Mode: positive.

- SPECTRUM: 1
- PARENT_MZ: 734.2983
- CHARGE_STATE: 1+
620.4896: 3
465.3506: 3
446.6696: 3
444.8388: 3
441.1739: 3
368.9352: 3
362.1435: 5
244.1307: 7
226.1192: 26 C10H16N3O3+
213.0900: 7
130.1070: 6
129.1024: 100 C6H13N2O+
84.0809: 24 C5H10N+
70.0654: 24 C4H8N+
60.9223: 3
Ion C29H48N7O13S+, likely [M+H]+ of C29H47N7O13S; structure open. Class: Polypeptides. Confidence 0.92. tR 1.7 min.
Possible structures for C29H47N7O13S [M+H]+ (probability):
  CSCCC(NC(=O)C(CC(=O)O)NC(=O)C1CCCN1C(=O)C(CCC(=O)O)NC(=O)C(CCCCN)NC(=O)C(N)CC(=O)O)C(=O)O (in silico) 0.10
  CSCCC(NC(=O)C(CC(=O)O)NC(=O)C1CCCN1C(=O)C(CCC(=O)O)NC(=O)C(CC(=O)O)NC(=O)C(N)CCCCN)C(=O)O (in silico) 0.04
  none of these 0.86

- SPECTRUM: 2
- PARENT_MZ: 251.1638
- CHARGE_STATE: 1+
251.1637: 37 precursor
233.1533: 10 C15H21O2+ (loss of H2O)
215.1460: 6
175.1142: 9
169.1224: 28 C10H17O2+ (loss of C5H6O)
157.1030: 2
151.1140: 10
149.0977: 2
147.1187: 2
145.1030: 3
135.0819: 6
133.1030: 12
125.0974: 5 C8H13O+
123.0807: 14 C8H11O+
113.0610: 3
111.0806: 12 C7H11O+
109.1019: 2
109.0660: 6 C7H9O+
107.0866: 3
105.0709: 3
102.0640: 6
101.0598: 100 C5H9O2+
99.0447: 2
95.0862: 3
93.0699: 16 C7H9+
85.0650: 11 C5H9O+
69.0342: 2
59.0500: 8 C3H7O+
The ion is C15H23O3+. Confidence 1.00. tR 2.7 min.

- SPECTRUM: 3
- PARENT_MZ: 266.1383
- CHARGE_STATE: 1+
266.1384: 40 precursor
234.1672: 2
220.9090: 4
209.0788: 16
208.0707: 3
207.0684: 19
168.9923: 8
156.9587: 2
133.0870: 3
129.1039: 3
123.0449: 2
120.0825: 4
115.0763: 4
110.0283: 2
105.0343: 8 C7H5O+
86.0967: 15 C5H12N+
86.0325: 5
85.0285: 100 C4H5O2+
84.0814: 6 C5H10N+
84.0454: 2
75.0446: 3
72.0814: 3
70.0660: 2
60.0815: 3
59.0499: 3
57.0344: 10 C3H5O+
54.0455: 1
The ion is C14H20NO4+. Confidence 1.00. tR 2.0 min.

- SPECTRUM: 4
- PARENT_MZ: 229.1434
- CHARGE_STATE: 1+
211.1332: 11 C12H19O3+ (loss of H2O)
193.1254: 3
192.9140: 3
183.0251: 6
175.1148: 3
172.0062: 10
170.1281: 4
169.1223: 33 C10H17O2+ (loss of C2H4O2)
154.0949: 5
153.0911: 29 C9H13O2+ (loss of C3H8O2)
151.1119: 15 C10H15O+ (loss of C2H6O3)
148.1124: 5
135.0808: 14 C9H11O+ (loss of C3H10O3)
133.1029: 7
123.0817: 3
121.0887: 18
111.0818: 4 C7H11O+
110.0694: 4
109.0649: 26 C7H9O+
107.0867: 3
100.0486: 6
99.0441: 100 C5H7O2+
96.0527: 5
95.0856: 4 C7H11+
95.0491: 66 C6H7O+
93.0708: 6 C7H9+
84.9604: 3
71.0495: 11 C4H7O+
Ion C12H21O4+, likely [M+H]+ of C12H20O4; structure open. Confidence 0.94. tR 2.0 min.

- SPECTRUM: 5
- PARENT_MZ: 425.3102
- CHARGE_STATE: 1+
291.8624: 2
175.1356: 8
123.0808: 2
117.0911: 29 C6H13O2+
76.9898: 1
60.0532: 2
59.0496: 100 C3H7O+
57.0340: 10 C3H5O+
[M+H]+, C21H44O8, CC(O)COC(C)COC(C)COC(C)COC(C)COC(C)COC(C)CO, PPG (7) [level 2]. Compound class: Organic oxygen compounds > Organooxygen compounds. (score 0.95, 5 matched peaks). tR 3.6 min.

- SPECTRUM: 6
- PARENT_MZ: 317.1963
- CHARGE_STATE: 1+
281.1795: 10
271.0961: 35
257.2697: 6
256.2637: 48
172.1435: 5
171.1404: 26
153.1273: 67 C10H17O+
147.0656: 48 C6H11O4+
137.8749: 5
135.1187: 39
131.0869: 11 C10H11+
130.0609: 7
129.0548: 73 C6H9O3+
112.0479: 7
111.0442: 100 C6H7O2+
109.1027: 7
107.0863: 11 C8H11+
101.0598: 88 C5H9O2+
97.0654: 12 C6H9O+
95.0862: 13 C7H11+
93.0708: 9 C7H9+
88.0764: 6
88.0400: 5
83.0499: 9 C5H7O+
81.0706: 8 C6H9+
69.0707: 12 C5H9+
57.0708: 7 C4H9+
55.0549: 7 C4H7+
Ion C16H29O6+, likely [M+H]+ of C16H28O6; structure open. Confidence 0.95. tR 4.3 min.

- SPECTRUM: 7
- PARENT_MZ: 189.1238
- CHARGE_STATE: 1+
184.0755: 3
184.0154: 11
172.9542: 3
167.9793: 14
167.9649: 6
149.9541: 3
149.9424: 3
146.9632: 4
145.0620: 4 C5H9N2O3+ (loss of C3H8)
143.1180: 45 C7H15N2O+ (loss of CH2O2)
139.9833: 4
134.0460: 3
132.1021: 60 C6H14NO2+ (loss of C2H3NO)
130.0863: 18 C6H12NO2+ (loss of C2H5NO)
130.0518: 8
126.0924: 3
125.0601: 14 C7H9O2+ (loss of CH8N2O)
121.9670: 6
116.9673: 7
105.9629: 20
97.0653: 4
88.0224: 10
87.1005: 4
86.0965: 100 C5H12N+
84.0809: 19 C5H10N+
72.0814: 3
70.0295: 3
60.0816: 4 C3H10N+
Ion C8H17N2O3+, likely [M+H]+ of C8H16N2O3; structure open. Class: Carboxylic acids and derivatives. Confidence 0.94. tR 0.8 min.
Possible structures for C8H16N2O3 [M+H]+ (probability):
  Gly-Leu, CC(C)CC(NC(=O)CN)C(=O)O 0.33
  Gly-Ile, CCC(C)C(NC(=O)CN)C(=O)O 0.08
  none of these 0.59

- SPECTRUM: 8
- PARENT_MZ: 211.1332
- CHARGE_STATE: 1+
211.1364: 5
193.1254: 3
175.1145: 4
170.1260: 4
169.1224: 29 C10H17O2+ (loss of C2H2O)
153.0911: 15 C9H13O2+ (loss of C3H6O)
152.1165: 2
151.1117: 10 C10H15O+ (loss of C2H4O2)
136.0851: 1
135.0807: 15 C9H11O+ (loss of C3H8O2)
133.1016: 7 C10H13+ (loss of C2H6O3)
111.0816: 4
110.0692: 1
109.1023: 1
109.0649: 27 C7H9O+
107.0869: 2
105.0705: 2
100.0475: 8
99.0441: 100 C5H7O2+
96.0534: 2
95.0856: 4 C7H11+
95.0491: 38 C6H7O+
93.0699: 7 C7H9+
88.0765: 2
71.0495: 12 C4H7O+
59.0496: 6 C3H7O+
The ion is C12H19O3+. Confidence 1.00. tR 2.0 min.

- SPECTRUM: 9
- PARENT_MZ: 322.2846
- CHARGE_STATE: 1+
322.2849: 75 precursor
304.2788: 4
121.1027: 1
113.0904: 4
112.0870: 78 C5H10N3+
96.0648: 5
96.0586: 1
95.0863: 1
95.0604: 100 C5H7N2+
87.0447: 2
83.0609: 1
Ion C19H36N3O+, likely [M+H]+ of C19H35N3O; structure open. Class: Fatty Acyls. Confidence 1.00. tR 4.8 min.
Possible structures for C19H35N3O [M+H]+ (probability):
  histamine-C14:0, CCCCCCCCCCCCCC(=O)NCCc1ncc[nH]1 0.17
  none of these 0.83

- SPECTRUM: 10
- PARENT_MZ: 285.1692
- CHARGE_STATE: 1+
268.1661: 8
267.1581: 44 C15H23O4+ (loss of H2O)
250.1553: 21 C15H22O3+•
249.1483: 100 C15H21O3+ (loss of 2 H2O)
224.1275: 12
208.1461: 5
207.1383: 38 C13H19O2+ (loss of C2H6O3)
207.1238: 6 C9H19O5+ (loss of C6H6)
203.1842: 5
175.0180: 8
165.0924: 8 C10H13O2+
106.8852: 5
95.0862: 8 C7H11+
85.0657: 5 C5H9O+
57.0704: 42 C4H9+
Ion C15H25O5+, likely [M+H]+ of C15H24O5; structure open. Confidence 0.88. tR 4.1 min.
Possible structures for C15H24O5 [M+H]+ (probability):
  Dihydroartemisinin, CC1CCC2C(C)C(O)OC3OC4(C)CCC1C32OO4 0.14
  CC(C)(C)C1(O)CC2OCCC23COC2OCC(O)C231 0.03
  none of these 0.83

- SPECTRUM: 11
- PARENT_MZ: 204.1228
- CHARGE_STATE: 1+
204.1231: 36 precursor
199.9902: 4
189.0219: 8
188.0381: 9
160.0426: 4
146.9819: 23
145.0497: 14 C6H9O4+ (loss of C3H9N)
144.1022: 3
142.0323: 48
138.0552: 3
130.0501: 4
129.1388: 15
122.0272: 4
116.0166: 4
114.0373: 5
112.1121: 12 C7H14N+ (loss of C2H4O4)
105.0005: 3
102.0550: 21 C4H8NO2+
102.0372: 28
86.9900: 3
86.0965: 5 C5H12N+
86.0318: 5
85.0285: 100 C4H5O2+
84.0445: 14 C4H6NO+
80.0496: 3
76.0395: 3
76.0218: 3
60.0812: 17 C3H10N+
The ion is C9H18NO4+. Confidence 1.00. tR 0.4 min.

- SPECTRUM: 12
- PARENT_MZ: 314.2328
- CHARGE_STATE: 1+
314.2318: 47 precursor
297.1269: 4
255.1630: 10
255.1168: 3
250.9423: 4
232.9326: 8
227.1221: 3
171.0665: 2
153.1279: 17 C10H17O+
137.1353: 2
135.9189: 2
135.1183: 7
111.1178: 2
109.1022: 7 C8H13+
95.0861: 2
93.0710: 2
86.0323: 3
85.0286: 100 C4H5O2+
82.0738: 2
81.0707: 7 C6H9+
77.0293: 2
72.0876: 2
69.0706: 4
66.0179: 2
60.0817: 11 C3H10N+
57.0708: 2
57.0342: 2
The ion is C17H32NO4+. Class: Fatty Acyls. Confidence 1.00. tR 3.6 min.

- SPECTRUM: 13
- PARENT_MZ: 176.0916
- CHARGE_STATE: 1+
176.0915: 7 precursor
172.9525: 45
160.0757: 32
159.0765: 9
159.0648: 4 C7H11O4+ (loss of NH3)
158.0926: 3
154.9417: 9
149.0122: 8
148.0428: 3
141.0184: 4
131.0903: 4
131.0536: 3
131.0343: 9 C5H7O4+ (loss of C2H7N)
130.0866: 47 C6H12NO2+ (loss of CH2O2)
130.0501: 49 C5H8NO3+ (loss of C2H6O)
130.0328: 13
116.0707: 11 C5H10NO2+ (loss of C2H4O2)
113.0710: 5
112.0217: 4
95.0127: 22 C5H3O2+ (loss of C2H11NO2)
86.0964: 5 C5H12N+ (loss of C2H2O4)
86.0060: 4
85.0477: 4
85.0285: 12 C4H5O2+ (loss of C3H9NO2)
84.0445: 100 C4H6NO+ (loss of C3H8O3)
70.0654: 20 C4H8N+
60.0561: 11
56.0499: 6 C3H6N+
Ion C7H14NO4+, likely [M+H]+ of C7H13NO4; structure open. Confidence 0.91. tR 0.5 min.
Possible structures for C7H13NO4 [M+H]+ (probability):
  Poly(gamma-ethyl L-glutamate), CCOC(=O)CCC(N)C(=O)O 0.29
  none of these 0.71

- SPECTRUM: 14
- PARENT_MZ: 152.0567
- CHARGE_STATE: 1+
152.0568: 100 precursor
146.9968: 1
137.0459: 3
136.0144: 1
135.0301: 3 C5H3N4O+ (loss of NH3)
131.9757: 1
130.9821: 1
130.0188: 1
129.9998: 1
128.9997: 4
128.9880: 1
128.0457: 8
128.0211: 2
126.0220: 1
119.9930: 1
115.0171: 1
113.9640: 3
110.0350: 19 C4H4N3O+ (loss of CH2N2)
109.0521: 1
108.0125: 1
107.9611: 1
106.0486: 1
105.0039: 1
100.0254: 1
89.0598: 2
56.9656: 1
56.0500: 1 C3H6N+ (loss of C2N4O)
The ion is C5H6N5O+. Confidence 1.00. tR 0.5 min.

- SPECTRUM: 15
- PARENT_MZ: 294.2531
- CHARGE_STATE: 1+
294.2532: 72 precursor
277.2204: 4
277.1875: 1
276.2424: 6 C17H30N3+ (loss of H2O)
271.0951: 3
241.1992: 1
195.1399: 2
135.1185: 2
133.1024: 2
121.1024: 4
113.0916: 5
112.0870: 73 C5H10N3+
109.1026: 4
107.0863: 2
96.0647: 5
96.0592: 1
95.0865: 3
95.0604: 100 C5H7N2+
93.0704: 1
91.0552: 1
81.0705: 2
71.0863: 1
69.0706: 1
67.0549: 2
57.0707: 2
Ion C17H32N3O+, likely [M+H]+ of C17H31N3O; structure open. Class: Fatty Acyls. Confidence 0.97. tR 4.3 min.

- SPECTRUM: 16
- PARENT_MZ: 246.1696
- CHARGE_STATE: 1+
242.7284: 4
229.1469: 12
224.9295: 12
212.1376: 10
211.1365: 77
193.1255: 12
169.1226: 53 C10H17O2+ (loss of C2H7NO2)
153.0911: 60 C9H13O2+ (loss of C3H11NO2)
151.1122: 28 C10H15O+ (loss of C2H9NO3)
135.0822: 19
133.1026: 6 C10H13+
129.1038: 6
129.0933: 4
124.0874: 30
123.0821: 4
120.0819: 5
109.0649: 33 C7H9O+
100.0484: 5
99.0441: 100 C5H7O2+
96.0536: 5
95.0864: 6 C7H11+
95.0491: 60 C6H7O+
93.0706: 5 C7H9+
87.1006: 8
86.0974: 95
85.0286: 27 C4H5O2+
84.0813: 4
72.0817: 6
The ion is C12H24NO4+. Confidence 1.00. tR 2.0 min.

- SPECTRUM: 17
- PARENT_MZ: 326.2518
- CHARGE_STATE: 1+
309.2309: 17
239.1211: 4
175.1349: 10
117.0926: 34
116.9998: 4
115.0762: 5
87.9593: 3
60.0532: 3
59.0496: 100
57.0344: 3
Unknown. tR 2.9 min.

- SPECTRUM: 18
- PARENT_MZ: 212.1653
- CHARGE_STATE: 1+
212.1647: 96 precursor
195.1414: 21
195.1019: 28
177.1301: 17
167.1456: 21
166.1616: 67
159.1191: 24
149.1326: 100 C11H17+ (loss of CH5NO2)
137.0981: 15
135.1180: 15 C10H15+ (loss of C2H7NO2)
133.1024: 9 C10H13+ (loss of C2H9NO2)
121.1026: 25
114.0930: 9
111.0819: 23
109.1022: 8 C8H13+
107.0868: 45 C8H11+
97.1023: 18 C7H13+
97.0659: 20 C6H9O+
95.0856: 27 C7H11+
93.0709: 44 C7H9+
88.0758: 41 C4H10NO+
83.0857: 49 C6H11+
81.0701: 56 C6H9+
79.0550: 9 C6H7+
69.0702: 38 C5H9+
67.0546: 34 C5H7+
57.0708: 15 C4H9+
55.0552: 18 C4H7+
The ion is C12H22NO2+. Confidence 1.00. tR 3.4 min.
Possible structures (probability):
  azacyclotridecane-2,13-dione, O=C1CCCCCCCCCCC(=O)N1 as [M+H]+ 0.16
  12-amino-12-oxododecanoic acid, NC(=O)CCCCCCCCCCC(=O)O as [M+H-H2O]+ (in silico) 0.09
  none of these 0.75

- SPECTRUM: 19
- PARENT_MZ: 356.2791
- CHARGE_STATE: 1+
356.2798: 40 precursor
298.2135: 2
297.2108: 6
297.1806: 1
195.1771: 1
135.1182: 1
121.1023: 1
111.1179: 2
97.1016: 3
95.0861: 1
86.0327: 5
85.0285: 100 C4H5O2+
83.0863: 2
69.0707: 2
60.0812: 11 C3H10N+
Ion C20H38NO4+, likely [M+H]+ of C20H37NO4; structure open. Class: Fatty Acyls. Confidence 0.95. tR 4.6 min.

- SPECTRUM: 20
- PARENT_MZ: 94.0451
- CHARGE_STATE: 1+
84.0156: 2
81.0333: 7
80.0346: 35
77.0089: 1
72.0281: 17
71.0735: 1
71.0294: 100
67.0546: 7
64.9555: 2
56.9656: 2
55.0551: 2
No confident match or formula. tR 2.4 min.

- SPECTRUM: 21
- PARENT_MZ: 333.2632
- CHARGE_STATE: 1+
280.2341: 32
279.2313: 100 C18H31O2+ (loss of 3 H2O)
261.2245: 15
187.1358: 15
169.1247: 16
149.1338: 10 C11H17+
147.1174: 21 C11H15+
139.1134: 13
137.1342: 12
135.1172: 35 C10H15+
133.1031: 20
127.1121: 31 C8H15O+
123.1170: 28 C9H15+
121.1027: 19
119.0870: 12
113.0963: 30 C7H13O+
109.1014: 51 C8H13+
107.0869: 14
95.0855: 66 C7H11+
93.0708: 19 C7H9+
85.1013: 32 C6H13+
85.0656: 18 C5H9O+
83.0864: 17 C6H11+
81.0701: 73 C6H9+
79.0551: 11 C6H7+
69.0702: 22 C5H9+
67.0546: 51 C5H7+
57.0703: 49 C4H9+
Ion C18H37O5+, likely [M+H]+ of C18H36O5; structure open. Class: Fatty Acyls. Confidence 0.96. tR 4.5 min.
Possible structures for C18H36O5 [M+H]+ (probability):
  CCCCCC(O)C(O)CC(O)CCCCCCCCC(=O)O (in silico) 0.05
  9,10,13-trihydroxystearic acid, CCCCCC(O)CCC(O)C(O)CCCCCCCC(=O)O 0.04
  9,12,13-trihydroxyoctadecanoic acid, CCCCCC(O)C(O)CCC(O)CCCCCCCC(=O)O (in silico) 0.03
  none of these 0.88

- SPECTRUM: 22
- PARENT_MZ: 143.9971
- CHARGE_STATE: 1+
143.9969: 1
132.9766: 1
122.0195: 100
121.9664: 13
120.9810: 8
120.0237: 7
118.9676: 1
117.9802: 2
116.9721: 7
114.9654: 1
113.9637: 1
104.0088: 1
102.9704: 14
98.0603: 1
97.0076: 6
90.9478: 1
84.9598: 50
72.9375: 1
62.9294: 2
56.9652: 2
No annotation. tR 1.2 min.

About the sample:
Species: Mus musculus
Acquired on: Q-Exactive
Preparation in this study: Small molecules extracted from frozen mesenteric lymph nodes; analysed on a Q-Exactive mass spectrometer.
Sample: genotype: LDLR knockout; material: mesenteric lymph node; medium: high-fat diet
Dataset: Mouse Mesenteric Lymph Node Metabolites
Tags: Mouse, Lymph Node
Accession: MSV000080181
